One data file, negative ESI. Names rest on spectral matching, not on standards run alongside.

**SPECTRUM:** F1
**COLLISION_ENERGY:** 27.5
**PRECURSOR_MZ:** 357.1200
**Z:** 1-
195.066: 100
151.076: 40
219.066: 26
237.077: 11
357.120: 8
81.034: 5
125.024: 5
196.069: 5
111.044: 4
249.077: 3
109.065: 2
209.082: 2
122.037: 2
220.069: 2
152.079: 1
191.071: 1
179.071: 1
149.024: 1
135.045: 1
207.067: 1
Ion C16H21O9-, likely [M-H]- of C16H22O9; structure open. Likely class: Organooxygen compounds. Confidence 0.98.
Peak formulas, by exact mass: 125.024 = C6H5O3- | 151.076 = C9H11O2- | 195.066 = C10H11O4- (loss of C6H10O5) | 219.066 = C12H11O4- (loss of C4H10O5) | 237.077 = C12H13O5- (loss of C4H8O4) | 357.120 = C16H21O9- (precursor)

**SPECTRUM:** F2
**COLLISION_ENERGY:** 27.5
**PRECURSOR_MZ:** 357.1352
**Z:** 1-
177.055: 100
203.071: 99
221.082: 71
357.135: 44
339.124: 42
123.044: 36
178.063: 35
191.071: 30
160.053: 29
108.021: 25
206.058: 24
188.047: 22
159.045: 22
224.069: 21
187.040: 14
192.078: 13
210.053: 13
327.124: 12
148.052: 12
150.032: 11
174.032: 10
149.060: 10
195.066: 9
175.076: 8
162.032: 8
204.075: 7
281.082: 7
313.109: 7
Ion C20H21O6-, likely [M-H]- of C20H22O6; structure open. Confidence 1.00.
Peak formulas, by exact mass: 123.044 = C7H7O2- | 149.060 = C9H9O2- | 150.032 = C8H6O3-• | 159.045 = C10H7O2- (loss of C10H14O4) | 160.053 = C10H8O2-• | 174.032 = C10H6O3-• | 175.076 = C11H11O2- (loss of C9H10O4) | 177.055 = C10H9O3- (loss of C10H12O3) | 178.063 = C10H10O3-• | 187.040 = C11H7O3- (loss of C9H14O3) | 188.047 = C11H8O3-• | 191.071 = C11H11O3- (loss of C9H10O3) | 195.066 = C10H11O4- (loss of C10H10O2) | 203.071 = C12H11O3- (loss of C8H10O3) | 206.058 = C11H10O4-• | 210.053 = C10H10O5-• | 221.082 = C12H13O4- (loss of C8H8O2) | 224.069 = C11H12O5-• | 281.082 = C17H13O4- (loss of C3H8O2) | 313.109 = C18H17O5- (loss of C2H4O) | 327.124 = C19H19O5- (loss of CH2O) | 339.124 = C20H19O5- (loss of H2O) | 357.135 = C20H21O6- (precursor)

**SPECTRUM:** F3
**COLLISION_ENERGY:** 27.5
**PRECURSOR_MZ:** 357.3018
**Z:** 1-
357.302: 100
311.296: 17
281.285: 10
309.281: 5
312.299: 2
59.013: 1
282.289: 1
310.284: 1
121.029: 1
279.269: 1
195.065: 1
Composition C21H41O4-; not identified further. Confidence 0.99.
Peak formulas, by exact mass: 279.269 = C19H35O- (loss of C2H6O3) | 281.285 = C19H37O- (loss of C2H4O3) | 309.281 = C20H37O2- (loss of CH4O2) | 311.296 = C20H39O2- (loss of CH2O2) | 357.302 = C21H41O4- (precursor)

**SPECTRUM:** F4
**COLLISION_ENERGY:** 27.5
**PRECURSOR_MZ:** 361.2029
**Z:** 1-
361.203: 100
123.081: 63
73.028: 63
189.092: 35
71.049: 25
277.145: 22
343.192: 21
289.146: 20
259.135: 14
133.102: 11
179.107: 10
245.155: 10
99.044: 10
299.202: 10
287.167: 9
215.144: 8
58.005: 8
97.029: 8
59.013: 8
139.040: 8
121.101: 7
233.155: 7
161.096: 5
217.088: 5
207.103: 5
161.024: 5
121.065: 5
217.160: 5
Composition C21H29O5-; not identified further. Likely class: Steroids and steroid derivatives. Confidence 0.94.
Peak formulas, by exact mass: 121.065 = C8H9O- | 123.081 = C8H11O- | 133.102 = C10H13- | 139.040 = C7H7O3- | 179.107 = C11H15O2- (loss of C10H14O3) | 189.092 = C12H13O2- (loss of C9H16O3) | 207.103 = C12H15O3- (loss of C9H14O2) | 215.144 = C15H19O- (loss of C6H10O4) | 217.088 = C13H13O3- (loss of C8H16O2) | 217.160 = C15H21O- (loss of C6H8O4) | 233.155 = C15H21O2- (loss of C6H8O3) | 245.155 = C16H21O2- (loss of C5H8O3) | 259.135 = C16H19O3- (loss of C5H10O2) | 277.145 = C16H21O4- (loss of C5H8O) | 287.167 = C18H23O3- (loss of C3H6O2) | 289.146 = C17H21O4- (loss of C4H8O) | 299.202 = C20H27O2- (loss of CH2O3) | 343.192 = C21H27O4- (loss of H2O) | 361.203 = C21H29O5- (precursor)

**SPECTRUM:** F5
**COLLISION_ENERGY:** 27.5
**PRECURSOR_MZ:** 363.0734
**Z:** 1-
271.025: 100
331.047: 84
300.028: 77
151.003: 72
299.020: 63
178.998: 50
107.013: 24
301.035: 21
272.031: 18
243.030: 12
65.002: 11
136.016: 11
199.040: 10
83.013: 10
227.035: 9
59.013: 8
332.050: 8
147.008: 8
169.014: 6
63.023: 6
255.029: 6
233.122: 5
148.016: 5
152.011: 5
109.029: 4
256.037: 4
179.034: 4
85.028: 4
Ion C17H15O9-, likely [M-H]- of C17H16O9; structure open. Confidence 0.95.
Candidates for C17H16O9 [M-H]-, with the chance of each: COC1(O)C(=O)c2c(O)cc(O)cc2OC1(OC)c1ccc(O)c(O)c1, p=0.41 | COC1(O)C=CC(c2oc3cc(O)cc(O)c3c(=O)c2O)=CC1(O)OC, p=0.03 | CCOC1(c2ccc(O)c(O)c2)Oc2cc(O)cc(O)c2C(=O)C1(O)O, p=0.03 | other, p=0.53
Peak formulas, by exact mass: 109.029 = C6H5O2- | 136.016 = C7H4O3-• | 169.014 = C7H5O5- (loss of C10H10O4) | 199.040 = C12H7O3- (loss of C5H8O6) | 227.035 = C13H7O4- (loss of C4H8O5) | 243.030 = C13H7O5- (loss of C4H8O4) | 300.028 = C15H8O7-• | 301.035 = C15H9O7- (loss of C2H6O2) | 331.047 = C16H11O8- (loss of CH4O)

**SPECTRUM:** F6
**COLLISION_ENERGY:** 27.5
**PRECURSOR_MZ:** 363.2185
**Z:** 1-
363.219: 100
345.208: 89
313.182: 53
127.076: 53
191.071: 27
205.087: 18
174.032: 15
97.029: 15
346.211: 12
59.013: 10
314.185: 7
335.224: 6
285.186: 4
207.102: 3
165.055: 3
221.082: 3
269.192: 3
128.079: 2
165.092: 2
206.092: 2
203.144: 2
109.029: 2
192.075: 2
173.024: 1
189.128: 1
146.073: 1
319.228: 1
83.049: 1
Ion C21H31O5-, likely [M-H]- of C21H32O5; structure open. Confidence 0.98.
Peak formulas, by exact mass: 174.032 = C10H6O3-• | 191.071 = C11H11O3- (loss of C10H20O2) | 205.087 = C12H13O3- (loss of C9H18O2) | 285.186 = C19H25O2- (loss of C2H6O3) | 313.182 = C20H25O3- (loss of CH6O2) | 335.224 = C20H31O4- (loss of CO) | 345.208 = C21H29O4- (loss of H2O) | 363.219 = C21H31O5- (precursor)

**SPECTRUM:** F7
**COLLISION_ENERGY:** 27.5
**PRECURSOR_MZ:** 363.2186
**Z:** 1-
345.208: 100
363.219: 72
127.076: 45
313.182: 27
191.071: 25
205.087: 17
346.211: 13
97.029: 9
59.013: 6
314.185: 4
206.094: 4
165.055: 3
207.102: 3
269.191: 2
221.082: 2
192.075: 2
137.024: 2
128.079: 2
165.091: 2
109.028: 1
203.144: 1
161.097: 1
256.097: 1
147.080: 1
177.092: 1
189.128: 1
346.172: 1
Ion C21H31O5-, likely [M-H]- of C21H32O5; structure open. Confidence 0.98.
Peak formulas, by exact mass: 191.071 = C11H11O3- (loss of C10H20O2) | 205.087 = C12H13O3- (loss of C9H18O2) | 313.182 = C20H25O3- (loss of CH6O2) | 345.208 = C21H29O4- (loss of H2O) | 363.219 = C21H31O5- (precursor)

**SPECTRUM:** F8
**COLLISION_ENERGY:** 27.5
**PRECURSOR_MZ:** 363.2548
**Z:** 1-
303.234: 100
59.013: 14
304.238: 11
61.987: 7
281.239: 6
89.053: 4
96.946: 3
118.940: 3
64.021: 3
Composition C22H35O4-; not identified further. Likely class: Prenol lipids. Confidence 0.99.
Peak formulas, by exact mass: 303.234 = C20H31O2- (loss of C2H4O2)

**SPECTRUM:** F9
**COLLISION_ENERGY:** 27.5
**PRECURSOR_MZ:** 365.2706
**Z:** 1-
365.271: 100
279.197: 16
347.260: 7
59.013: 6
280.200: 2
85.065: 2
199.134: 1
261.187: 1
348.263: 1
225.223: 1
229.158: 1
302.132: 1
Composition C22H37O4-; not identified further. Confidence 1.00.
Peak formulas, by exact mass: 199.134 = C11H19O3- (loss of C11H18O) | 261.187 = C17H25O2- (loss of C5H12O2) | 279.197 = C17H27O3- (loss of C5H10O) | 347.260 = C22H35O3- (loss of H2O) | 365.271 = C22H37O4- (precursor)

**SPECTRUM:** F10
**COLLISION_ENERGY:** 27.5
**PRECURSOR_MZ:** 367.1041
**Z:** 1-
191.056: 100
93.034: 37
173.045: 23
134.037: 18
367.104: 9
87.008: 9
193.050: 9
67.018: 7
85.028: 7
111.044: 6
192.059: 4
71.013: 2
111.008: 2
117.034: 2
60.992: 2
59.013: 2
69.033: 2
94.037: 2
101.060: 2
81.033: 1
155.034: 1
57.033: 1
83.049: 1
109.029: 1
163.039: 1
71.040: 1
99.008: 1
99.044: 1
Neutral formula C17H20O9 ([M-H]-); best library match 3-O-Feruloylquinic acid, SMILES COc1cc(C=CC(=O)OC2CC(O)(C(=O)O)CC(O)C2O)ccc1O. Belongs to Organic oxygen compounds / Organooxygen compounds. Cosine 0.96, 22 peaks.
Peak formulas, by exact mass: 111.044 = C6H7O2- | 134.037 = C8H6O2-• | 173.045 = C7H9O5- (piece *C1CC(O)(C(=O)O)CC(O)C1O) | 191.056 = C7H11O6- quinate | 193.050 = C10H9O4- (piece *OC(=O)C=Cc1ccc(O)c(OC)c1) | 367.104 = C17H19O9- (precursor)

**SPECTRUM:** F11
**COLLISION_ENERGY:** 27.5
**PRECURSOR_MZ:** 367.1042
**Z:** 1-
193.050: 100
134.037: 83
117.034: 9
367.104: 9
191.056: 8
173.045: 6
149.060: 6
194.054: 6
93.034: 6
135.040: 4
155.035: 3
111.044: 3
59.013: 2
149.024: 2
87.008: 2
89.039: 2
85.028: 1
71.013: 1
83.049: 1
Level 2: 3-O-Feruloylquinic acid | C17H20O9 | [M-H]- | COc1cc(C=CC(=O)OC2CC(O)(C(=O)O)CC(O)C2O)ccc1O. (Organooxygen compounds). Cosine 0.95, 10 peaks.
Peak formulas, by exact mass: 134.037 = C8H6O2-• | 149.060 = C9H9O2- (piece *C=Cc1ccc(O)c(OC)c1) | 155.035 = C7H7O4- | 173.045 = C7H9O5- (piece *C1CC(O)(C(=O)O)CC(O)C1O) | 191.056 = C7H11O6- quinate | 193.050 = C10H9O4- (piece *OC(=O)C=Cc1ccc(O)c(OC)c1) | 367.104 = C17H19O9- (precursor)

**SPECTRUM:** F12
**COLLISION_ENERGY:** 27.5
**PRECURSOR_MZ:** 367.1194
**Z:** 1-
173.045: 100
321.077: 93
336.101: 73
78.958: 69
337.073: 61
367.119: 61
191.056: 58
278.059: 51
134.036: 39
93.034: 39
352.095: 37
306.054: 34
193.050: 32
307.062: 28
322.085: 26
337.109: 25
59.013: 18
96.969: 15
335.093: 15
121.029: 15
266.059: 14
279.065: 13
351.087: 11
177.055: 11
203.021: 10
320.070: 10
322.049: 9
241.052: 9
Ion C21H19O6-, likely [M-H]- of C21H20O6; structure open. Confidence 0.96.
Peak formulas, by exact mass: 121.029 = C7H5O2- | 173.045 = C7H9O5- (loss of C14H10O) | 177.055 = C10H9O3- (loss of C11H10O3) | 191.056 = C7H11O6- (loss of C14H8) | 193.050 = C10H9O4- (loss of C11H10O2) | 241.052 = C14H9O4- (loss of C7H10O2) | 266.059 = C16H10O4-• | 278.059 = C17H10O4-• | 306.054 = C18H10O5-• | 307.062 = C18H11O5- (loss of C3H8O) | 320.070 = C19H12O5-• | 321.077 = C19H13O5- (loss of C2H6O) | 322.085 = C19H14O5-• | 335.093 = C20H15O5- (loss of CH4O) | 336.101 = C20H16O5-• | 337.073 = C19H13O6- (loss of C2H6) | 337.109 = C20H17O5- (loss of CH2O) | 351.087 = C20H15O6- (loss of CH4) | 352.095 = C20H16O6-• | 367.119 = C21H19O6- (precursor)

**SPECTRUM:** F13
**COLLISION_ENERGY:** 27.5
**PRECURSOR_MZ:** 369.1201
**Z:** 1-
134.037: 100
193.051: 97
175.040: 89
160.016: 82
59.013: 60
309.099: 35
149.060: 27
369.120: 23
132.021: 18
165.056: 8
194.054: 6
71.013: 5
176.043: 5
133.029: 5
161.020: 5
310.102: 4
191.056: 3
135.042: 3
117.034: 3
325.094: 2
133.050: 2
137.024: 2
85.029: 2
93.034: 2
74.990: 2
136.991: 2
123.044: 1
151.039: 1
Composition C17H21O9-; not identified further. Likely class: Cinnamic acids and derivatives. Confidence 1.00.
Peak formulas, by exact mass: 133.029 = C8H5O2- | 134.037 = C8H6O2-• | 149.060 = C9H9O2- | 165.056 = C9H9O3- | 175.040 = C10H7O3- (loss of C7H14O6) | 193.051 = C10H9O4- (loss of C7H12O5) | 309.099 = C15H17O7- (loss of C2H4O2) | 369.120 = C17H21O9- (precursor)

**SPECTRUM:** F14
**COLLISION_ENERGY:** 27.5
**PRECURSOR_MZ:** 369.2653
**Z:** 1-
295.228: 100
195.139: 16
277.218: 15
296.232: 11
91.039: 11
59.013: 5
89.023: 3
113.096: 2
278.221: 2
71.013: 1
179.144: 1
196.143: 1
Composition C21H37O5-; not identified further. Confidence 1.00.
Peak formulas, by exact mass: 195.139 = C12H19O2- (loss of C9H18O3) | 277.218 = C18H29O2- (loss of C3H8O3) | 295.228 = C18H31O3- (loss of C3H6O2)

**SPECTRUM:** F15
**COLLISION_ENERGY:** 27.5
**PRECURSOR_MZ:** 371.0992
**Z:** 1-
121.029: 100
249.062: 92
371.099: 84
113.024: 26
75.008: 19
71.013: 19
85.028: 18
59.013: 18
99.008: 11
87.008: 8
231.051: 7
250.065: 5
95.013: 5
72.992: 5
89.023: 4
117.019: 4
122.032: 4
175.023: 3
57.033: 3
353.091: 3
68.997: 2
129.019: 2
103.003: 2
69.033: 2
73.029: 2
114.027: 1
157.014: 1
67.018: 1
[M-H]-, C16H20O10, OC1C(C(=O)O)OC(OCC(O)COC(=O)c2ccccc2)C(O)C1O, 6-(3-benzoyloxy-2-hydroxypropoxy)-3,4,5-trihydroxyoxane-2-carboxylic acid [level 2] Stereochemistry is not determined. Belongs to Organic oxygen compounds > Organooxygen compounds. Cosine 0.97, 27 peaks.
Peak formulas, by exact mass: 113.024 = C5H5O3- | 117.019 = C4H5O4- | 129.019 = C5H5O4- | 231.051 = C9H11O7- (loss of C7H8O3) | 249.062 = C9H13O8- (loss of C7H6O2) | 371.099 = C16H19O10- (precursor)

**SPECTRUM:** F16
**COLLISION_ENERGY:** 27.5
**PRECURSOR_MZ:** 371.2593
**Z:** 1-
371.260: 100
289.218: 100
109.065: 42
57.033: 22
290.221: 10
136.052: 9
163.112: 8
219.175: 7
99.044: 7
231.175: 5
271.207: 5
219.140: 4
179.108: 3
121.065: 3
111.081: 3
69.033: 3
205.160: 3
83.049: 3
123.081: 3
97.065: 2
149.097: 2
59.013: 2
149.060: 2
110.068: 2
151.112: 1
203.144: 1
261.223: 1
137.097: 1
Composition C24H35O3-; not identified further. Confidence 0.98.
Peak formulas, by exact mass: 163.112 = C11H15O- | 219.140 = C14H19O2- (loss of C10H16O) | 219.175 = C15H23O- (loss of C9H12O2) | 231.175 = C16H23O- (loss of C8H12O2) | 271.207 = C19H27O- (loss of C5H8O2) | 289.218 = C19H29O2- (loss of C5H6O) | 371.260 = C24H35O3- (precursor)

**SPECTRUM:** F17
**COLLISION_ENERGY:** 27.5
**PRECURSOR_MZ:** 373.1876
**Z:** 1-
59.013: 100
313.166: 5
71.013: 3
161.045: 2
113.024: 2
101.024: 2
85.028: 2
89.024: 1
Putatively 2-[(2E)-4-ethenyl-2,5-dimethylhexa-2,5-dienoxy]-6-(hydroxymethyl)oxane-3,4,5-triol (C16H26O6, [M+CH3COO]-): C=CC(C=C(C)COC1OC(CO)C(O)C(O)C1O)C(=C)C Regioisomers cannot be ruled out by MS2. Class: Fatty Acyls. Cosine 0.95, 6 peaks.

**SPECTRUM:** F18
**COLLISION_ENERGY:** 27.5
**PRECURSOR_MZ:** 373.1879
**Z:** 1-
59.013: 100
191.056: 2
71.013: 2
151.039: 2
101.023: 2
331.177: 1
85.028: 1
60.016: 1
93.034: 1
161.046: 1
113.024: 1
Level 2: 2-[(2E)-4-ethenyl-2,5-dimethylhexa-2,5-dienoxy]-6-(hydroxymethyl)oxane-3,4,5-triol | C16H26O6 | [M+CH3COO]- | C1(CO)OC(OCC(C)=CC(C=C)C(=C)C)C(O)C(O)C1O No standard was run, so an isomer is possible. (Lipids and lipid-like molecules > Fatty Acyls). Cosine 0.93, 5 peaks.
Peak formulas, by exact mass: 113.024 = C5H5O3-

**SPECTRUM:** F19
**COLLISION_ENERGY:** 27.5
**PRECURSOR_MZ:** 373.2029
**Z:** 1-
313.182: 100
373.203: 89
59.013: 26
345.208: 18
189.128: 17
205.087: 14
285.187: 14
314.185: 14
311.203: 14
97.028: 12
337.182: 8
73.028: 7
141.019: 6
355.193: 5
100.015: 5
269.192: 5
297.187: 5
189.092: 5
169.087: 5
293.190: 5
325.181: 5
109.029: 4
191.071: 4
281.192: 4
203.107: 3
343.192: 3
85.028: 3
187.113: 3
Composition C22H29O5-; not identified further. Confidence 0.99.
Peak formulas, by exact mass: 109.029 = C6H5O2- | 141.019 = C6H5O4- | 169.087 = C9H13O3- | 189.092 = C12H13O2- (loss of C10H16O3) | 205.087 = C12H13O3- (loss of C10H16O2) | 269.192 = C19H25O- (loss of C3H4O4) | 285.187 = C19H25O2- (loss of C3H4O3) | 297.187 = C20H25O2- (loss of C2H4O3) | 311.203 = C21H27O2- (loss of CH2O3) | 313.182 = C20H25O3- (loss of C2H4O2) | 325.181 = C21H25O3- (loss of CH4O2) | 337.182 = C22H25O3- (loss of 2 H2O) | 345.208 = C21H29O4- (loss of CO) | 355.193 = C22H27O4- (loss of H2O) | 373.203 = C22H29O5- (precursor)

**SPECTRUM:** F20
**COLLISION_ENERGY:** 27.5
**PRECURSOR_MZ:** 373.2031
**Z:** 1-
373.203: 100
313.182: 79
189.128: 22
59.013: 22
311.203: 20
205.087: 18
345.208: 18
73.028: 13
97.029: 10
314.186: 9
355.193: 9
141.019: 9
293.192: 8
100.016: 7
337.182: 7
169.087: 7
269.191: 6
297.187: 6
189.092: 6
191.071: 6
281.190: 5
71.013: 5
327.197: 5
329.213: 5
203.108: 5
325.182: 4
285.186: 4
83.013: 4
Composition C22H29O5-; not identified further. Confidence 0.99.
Peak formulas, by exact mass: 141.019 = C6H5O4- | 169.087 = C9H13O3- | 189.092 = C12H13O2- (loss of C10H16O3) | 189.128 = C13H17O- (loss of C9H12O4) | 203.108 = C13H15O2- (loss of C9H14O3) | 205.087 = C12H13O3- (loss of C10H16O2) | 285.186 = C19H25O2- (loss of C3H4O3) | 293.192 = C21H25O- (loss of CH4O4) | 297.187 = C20H25O2- (loss of C2H4O3) | 311.203 = C21H27O2- (loss of CH2O3) | 313.182 = C20H25O3- (loss of C2H4O2) | 325.182 = C21H25O3- (loss of CH4O2) | 327.197 = C21H27O3- (loss of CH2O2) | 329.213 = C21H29O3- (loss of CO2) | 337.182 = C22H25O3- (loss of 2 H2O) | 345.208 = C21H29O4- (loss of CO) | 355.193 = C22H27O4- (loss of H2O) | 373.203 = C22H29O5- (precursor)

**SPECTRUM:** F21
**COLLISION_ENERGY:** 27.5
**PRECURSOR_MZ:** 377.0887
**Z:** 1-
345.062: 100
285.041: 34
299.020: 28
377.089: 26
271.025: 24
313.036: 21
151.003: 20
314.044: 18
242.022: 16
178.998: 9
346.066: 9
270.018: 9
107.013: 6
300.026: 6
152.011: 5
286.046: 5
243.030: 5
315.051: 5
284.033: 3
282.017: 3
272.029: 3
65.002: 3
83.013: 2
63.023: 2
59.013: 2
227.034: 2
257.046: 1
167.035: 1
Ion C18H17O9-, likely [M-H]- of C18H18O9; structure open. Confidence 0.93.
Peak formulas, by exact mass: 243.030 = C13H7O5- (loss of C5H10O4) | 285.041 = C15H9O6- (loss of C3H8O3) | 313.036 = C16H9O7- (loss of C2H8O2) | 314.044 = C16H10O7-• | 315.051 = C16H11O7- (loss of C2H6O2) | 345.062 = C17H13O8- (loss of CH4O) | 377.089 = C18H17O9- (precursor)

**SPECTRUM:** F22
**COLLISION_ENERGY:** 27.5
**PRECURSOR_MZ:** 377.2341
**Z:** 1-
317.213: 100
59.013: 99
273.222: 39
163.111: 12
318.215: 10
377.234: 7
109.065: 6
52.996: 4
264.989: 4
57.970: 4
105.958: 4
Composition C22H33O5-; not identified further. Confidence 1.00.
Peak formulas, by exact mass: 273.222 = C19H29O- (loss of C3H4O4) | 317.213 = C20H29O3- (loss of C2H4O2) | 377.234 = C22H33O5- (precursor)

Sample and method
Source given for the study: Solidago canadensis
Acquired on: Q Exactive
Study: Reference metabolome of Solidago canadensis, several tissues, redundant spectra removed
